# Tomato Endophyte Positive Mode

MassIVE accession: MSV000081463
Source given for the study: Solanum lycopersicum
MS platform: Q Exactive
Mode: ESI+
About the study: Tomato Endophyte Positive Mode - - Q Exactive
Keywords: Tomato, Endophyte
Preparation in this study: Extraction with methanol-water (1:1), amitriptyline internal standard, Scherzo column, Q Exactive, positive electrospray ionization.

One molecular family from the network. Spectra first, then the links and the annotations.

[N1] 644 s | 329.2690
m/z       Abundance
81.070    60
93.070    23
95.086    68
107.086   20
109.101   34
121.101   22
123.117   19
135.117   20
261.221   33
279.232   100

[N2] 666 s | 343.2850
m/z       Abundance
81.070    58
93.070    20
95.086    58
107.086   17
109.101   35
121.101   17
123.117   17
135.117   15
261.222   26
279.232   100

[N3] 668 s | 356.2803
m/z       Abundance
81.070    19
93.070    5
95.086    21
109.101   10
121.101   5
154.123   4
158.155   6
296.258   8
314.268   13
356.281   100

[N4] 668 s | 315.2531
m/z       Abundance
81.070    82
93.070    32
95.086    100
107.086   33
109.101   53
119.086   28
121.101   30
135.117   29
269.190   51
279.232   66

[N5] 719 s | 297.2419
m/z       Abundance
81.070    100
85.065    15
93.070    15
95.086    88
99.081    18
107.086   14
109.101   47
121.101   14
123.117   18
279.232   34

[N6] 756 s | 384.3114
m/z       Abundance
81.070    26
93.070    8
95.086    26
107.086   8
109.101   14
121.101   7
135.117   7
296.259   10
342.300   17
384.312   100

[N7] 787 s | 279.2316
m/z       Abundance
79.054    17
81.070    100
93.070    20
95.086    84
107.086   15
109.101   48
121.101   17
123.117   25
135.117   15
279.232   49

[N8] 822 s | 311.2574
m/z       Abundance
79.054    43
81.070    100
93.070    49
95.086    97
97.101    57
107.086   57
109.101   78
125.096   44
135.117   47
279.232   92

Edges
N5 = N7 +H2O (18.010)
N2 = N5 +C2H6O (46.043)
N4 = N5 +H2O (18.011)
N3 = N5 +C2H5NO (59.038)
N2 = N8 +CH4O (32.028)
N2 = N1 +CH2 (14.016)
N6 = N3 +C2H4 (28.031)

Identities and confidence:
N7: FA 18:3, C18H30O2, [M+H]+ (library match). Double-bond position and branching are not determined. Compound class: fatty acid.
N5: The ion is C18H33O3+.
N2: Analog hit: FA 18:2 ethyl ester | [M+H]+ | delta +34.0055 | +H2O2. So [M+H]+ of C20H38O4. Suggests two hydroxyls across a double bond. The formula is firmer than the structure.
N4: C18H35O4+; most likely C18H34O4 as [M+H]+. No structure assigned.
N3: The ion is C20H38NO4+.
N8: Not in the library, but it fragments like FA 18:2;O offset by +14.0157 = +CH2. That gives C19H34O3 ([M+H]+). Probably one more CH2 (methylated form or homolog); the site is not known. The scaffold is a hypothesis.
N1: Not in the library, but it fragments like 8-hydroxy-8-(3-octyloxiran-2-yl)octanoic acid (CCCCCCCCC1OC1C(O)CCCCCCC(=O)O) offset by +14.0157 = +CH2. That gives C19H36O4 ([M+H]+). Most simply one more CH2 (methylated form or homolog), position undetermined. The link is tentative.
N6: The ion is C22H42NO4+.
